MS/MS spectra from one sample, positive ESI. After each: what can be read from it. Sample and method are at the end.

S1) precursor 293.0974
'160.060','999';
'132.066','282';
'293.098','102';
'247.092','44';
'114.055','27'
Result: EDTA, O=C(O)CN(CCN(CC(=O)O)CC(=O)O)CC(=O)O; C10H16N2O8, [M+H]+. No standard was run. Eluted at 2.1 min.
Assigned peaks: 132.066: C5H10NO3+ | 160.060: C6H10NO4+ (*CCN(CC(=O)O)CC(=O)O) | 247.092: C9H15N2O6+ (CH2O2 lost) | 293.098: C10H17N2O8+ (precursor)
Chance of each structure for C10H16N2O8 [M+H]+: 94% EDTA, O=C(O)CN(CCN(CC(=O)O)CC(=O)O)CC(=O)O | 6% other

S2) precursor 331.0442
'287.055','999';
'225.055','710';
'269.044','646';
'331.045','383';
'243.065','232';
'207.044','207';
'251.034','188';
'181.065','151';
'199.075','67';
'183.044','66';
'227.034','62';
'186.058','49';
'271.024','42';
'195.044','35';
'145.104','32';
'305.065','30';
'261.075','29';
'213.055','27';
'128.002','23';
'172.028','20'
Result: Formula only (level 4): ion C16H11O8+; adduct uncertain. Eluted at 2.1 min.
Assigned peaks: 181.065: C13H9O+ | 183.044: C12H7O2+ | 199.075: C13H11O2+ | 225.055: C14H9O3+ | 227.034: C13H7O4+ | 243.065: C14H11O4+ (C2O4 lost) | 269.044: C15H9O5+ (CH2O3 lost) | 287.055: C15H11O6+ (CO2 lost) | 331.045: C16H11O8+ (precursor)

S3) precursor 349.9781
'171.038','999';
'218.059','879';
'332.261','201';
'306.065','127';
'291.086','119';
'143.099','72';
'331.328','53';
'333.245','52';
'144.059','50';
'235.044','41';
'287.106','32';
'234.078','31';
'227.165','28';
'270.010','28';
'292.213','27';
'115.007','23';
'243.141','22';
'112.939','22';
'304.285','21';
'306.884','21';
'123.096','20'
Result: Unassigned. Eluted at 3.4 min.

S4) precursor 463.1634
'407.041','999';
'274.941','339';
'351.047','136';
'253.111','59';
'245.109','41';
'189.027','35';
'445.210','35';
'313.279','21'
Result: Not annotated. Eluted at 4.7 min.

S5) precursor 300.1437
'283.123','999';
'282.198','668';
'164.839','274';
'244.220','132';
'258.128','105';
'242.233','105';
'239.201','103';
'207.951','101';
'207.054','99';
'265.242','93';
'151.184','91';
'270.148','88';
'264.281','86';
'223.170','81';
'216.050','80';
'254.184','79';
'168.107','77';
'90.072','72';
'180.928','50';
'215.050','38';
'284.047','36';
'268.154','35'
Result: Unknown. Eluted at 5.0 min.

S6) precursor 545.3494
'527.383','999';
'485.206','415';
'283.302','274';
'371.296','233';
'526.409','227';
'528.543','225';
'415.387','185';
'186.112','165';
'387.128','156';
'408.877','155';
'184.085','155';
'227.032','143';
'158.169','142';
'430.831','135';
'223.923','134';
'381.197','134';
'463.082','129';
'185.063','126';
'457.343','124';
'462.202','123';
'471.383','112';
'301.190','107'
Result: No confident match or formula. Eluted at 5.7 min.

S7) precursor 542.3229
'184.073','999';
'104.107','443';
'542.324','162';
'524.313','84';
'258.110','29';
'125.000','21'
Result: Lipid: LPC 20:5 (C28H48NO7P, [M+H]+). Double-bond position and branching are not determined. Eluted at 5.9 min.
Assigned peaks: 104.107: C5H14NO+ | 184.073: C5H15NO4P+ | 524.313: C28H47NO6P+ (H2O lost) | 542.324: C28H49NO7P+ (precursor)

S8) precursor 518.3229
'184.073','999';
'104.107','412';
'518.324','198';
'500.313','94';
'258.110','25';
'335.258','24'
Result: Level 3: LPC 18:3 | C26H48NO7P | [M+H]+. The chain is known only by its carbons and double bonds. Eluted at 6.1 min.
Assigned peaks: 104.107: C5H14NO+ | 184.073: C5H15NO4P+ | 500.313: C26H47NO6P+ (H2O lost) | 518.324: C26H49NO7P+ (precursor)

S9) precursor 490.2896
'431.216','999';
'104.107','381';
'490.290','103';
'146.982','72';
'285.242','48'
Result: [M+Na]+ of LPC 14:0, C22H46NO7P; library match, given at the level the spectrum supports. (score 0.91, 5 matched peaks). Eluted at 6.2 min.
Assigned peaks: 104.107: C5H14NO+ | 146.982: C2H5NaO4P+ | 285.242: C17H33O3+ | 431.216: C19H37NaO7P+ (C3H9N lost) | 490.290: C22H46NNaO7P+ (precursor)

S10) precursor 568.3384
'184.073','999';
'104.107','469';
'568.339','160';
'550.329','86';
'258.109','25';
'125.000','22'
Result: Lipid: LPC 22:6 (C30H50NO7P, [M+H]+). Eluted at 6.6 min.
Assigned peaks: 104.107: C5H14NO+ | 184.073: C5H15NO4P+ | 550.329: C30H49NO6P+ (H2O lost) | 568.339: C30H51NO7P+ (precursor)

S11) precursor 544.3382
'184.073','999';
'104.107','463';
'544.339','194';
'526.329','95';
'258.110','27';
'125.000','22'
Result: Lipid: LPC 20:4 (C28H50NO7P, [M+H]+). Eluted at 6.8 min.
Assigned peaks: 104.107: C5H14NO+ | 184.073: C5H15NO4P+ | 526.329: C28H49NO6P+ (H2O lost) | 544.339: C28H51NO7P+ (precursor)

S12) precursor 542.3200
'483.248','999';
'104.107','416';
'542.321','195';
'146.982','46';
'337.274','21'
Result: Ion C26H50NNaO7P+, likely [M+Na]+ of C26H50NO7P; structure open. Likely class: Glycerophospholipids. Eluted at 6.8 min.
Assigned peaks: 104.107: C5H14NO+ | 146.982: C2H5NaO4P+ | 483.248: C23H41NaO7P+ (C3H9N lost) | 542.321: C26H50NNaO7P+ (precursor)

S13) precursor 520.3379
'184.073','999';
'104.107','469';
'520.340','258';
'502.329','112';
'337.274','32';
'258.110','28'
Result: [M+H]+ of LPC 18:2, C26H50NO7P (rule-based lipid annotation). Double-bond position and branching are not determined. Eluted at 6.9 min.
Assigned peaks: 104.107: C5H14NO+ | 184.073: C5H15NO4P+ | 502.329: C26H49NO6P+ (H2O lost) | 520.340: C26H51NO7P+ (precursor)

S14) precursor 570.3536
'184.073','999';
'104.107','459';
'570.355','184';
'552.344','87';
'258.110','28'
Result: lysophosphatidylcholine; LPC 22:5; C30H52NO7P; [M+H]+. Double-bond position and branching are not determined. Eluted at 6.9 min.
Assigned peaks: 104.107: C5H14NO+ | 184.073: C5H15NO4P+ | 552.344: C30H51NO6P+ (H2O lost) | 570.355: C30H53NO7P+ (precursor)

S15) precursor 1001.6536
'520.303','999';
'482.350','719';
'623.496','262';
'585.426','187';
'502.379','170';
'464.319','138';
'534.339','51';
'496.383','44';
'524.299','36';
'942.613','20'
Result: Not annotated. Eluted at 7.0 min.

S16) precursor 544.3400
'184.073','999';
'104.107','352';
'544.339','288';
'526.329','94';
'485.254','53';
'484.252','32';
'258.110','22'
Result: Level 3: LPC 20:4 | C28H50NO7P | [M+H]+. The chain is known only by its carbons and double bonds. Eluted at 7.1 min.
Assigned peaks: 104.107: C5H14NO+ | 184.073: C5H15NO4P+ | 526.329: C28H49NO6P+ (H2O lost) | 544.339: C28H51NO7P+ (precursor)

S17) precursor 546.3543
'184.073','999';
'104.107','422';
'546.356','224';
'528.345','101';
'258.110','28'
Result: Level 3: LPC 20:3 | C28H52NO7P | [M+H]+. Eluted at 7.2 min.
Assigned peaks: 104.107: C5H14NO+ | 184.073: C5H15NO4P+ | 528.345: C28H51NO6P+ (H2O lost) | 546.356: C28H53NO7P+ (precursor)

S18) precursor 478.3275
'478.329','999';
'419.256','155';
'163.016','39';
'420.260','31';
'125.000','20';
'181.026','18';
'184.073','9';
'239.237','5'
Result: The ion is C24H49NO6P+. Likely class: Glycerophospholipids. Eluted at 7.5 min.
Assigned peaks: 125.000: C2H6O4P+ | 163.016: C5H8O4P+ | 181.026: C5H10O5P+ | 184.073: C5H15NO4P+ | 419.256: C21H40O6P+ (C3H9N lost) | 478.329: C24H49NO6P+ (precursor)

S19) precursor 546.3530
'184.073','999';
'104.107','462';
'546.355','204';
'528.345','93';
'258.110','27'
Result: Level 3: LPC 20:3 | C28H52NO7P | [M+H]+. Eluted at 7.6 min.
Assigned peaks: 104.107: C5H14NO+ | 184.073: C5H15NO4P+ | 528.345: C28H51NO6P+ (H2O lost) | 546.355: C28H53NO7P+ (precursor)

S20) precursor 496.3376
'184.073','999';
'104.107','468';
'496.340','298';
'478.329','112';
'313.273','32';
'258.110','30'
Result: Lipid: LPC 16:0 (C24H50NO7P, [M+H]+). Branching and the place of the chain on the backbone are not determined. Eluted at 7.6 min.
Assigned peaks: 104.107: C5H14NO+ | 184.073: C5H15NO4P+ | 478.329: C24H49NO6P+ (H2O lost) | 496.340: C24H51NO7P+ (precursor)

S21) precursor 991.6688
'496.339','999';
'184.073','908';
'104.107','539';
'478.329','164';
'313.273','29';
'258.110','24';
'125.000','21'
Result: The ion is C48H101N2O14P2+. Eluted at 7.6 min.
Assigned peaks: 104.107: C5H14NO+ | 184.073: C5H15NO4P+ | 496.339: C24H51NO7P+

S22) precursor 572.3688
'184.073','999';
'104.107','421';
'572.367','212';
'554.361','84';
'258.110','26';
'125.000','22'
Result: Lipid: LPC 22:4 (C30H54NO7P, [M+H]+). Double-bond position and branching are not determined. Eluted at 7.7 min.
Assigned peaks: 104.107: C5H14NO+ | 184.073: C5H15NO4P+ | 554.361: C30H53NO6P+ (H2O lost) | 572.367: C30H55NO7P+ (precursor)

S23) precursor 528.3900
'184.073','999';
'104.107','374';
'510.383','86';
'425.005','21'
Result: No annotation. Eluted at 7.7 min.

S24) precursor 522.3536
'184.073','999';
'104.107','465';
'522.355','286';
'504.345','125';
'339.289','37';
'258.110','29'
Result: [M+H]+ of LPC 18:1, C26H52NO7P (rule-based lipid annotation). The chain is known only by its carbons and double bonds. Eluted at 7.7 min.
Assigned peaks: 104.107: C5H14NO+ | 184.073: C5H15NO4P+ | 504.345: C26H51NO6P+ (H2O lost) | 522.355: C26H53NO7P+ (precursor)

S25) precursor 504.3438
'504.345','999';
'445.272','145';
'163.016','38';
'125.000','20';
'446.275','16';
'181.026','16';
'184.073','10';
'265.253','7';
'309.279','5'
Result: The ion is C26H51NO6P+. Likely class: Glycerophospholipids. Eluted at 7.8 min.
Assigned peaks: 125.000: C2H6O4P+ | 163.016: C5H8O4P+ | 181.026: C5H10O5P+ | 184.073: C5H15NO4P+ | 265.253: C18H33O+ | 445.272: C23H42O6P+ (C3H9N lost) | 504.345: C26H51NO6P+ (precursor)

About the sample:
Organism or sample type: Homo sapiens
Instrument: LTQ Velos ETD
Method: LC-MS/MS lipidomics, positive mode
Material: blood plasma
Clinical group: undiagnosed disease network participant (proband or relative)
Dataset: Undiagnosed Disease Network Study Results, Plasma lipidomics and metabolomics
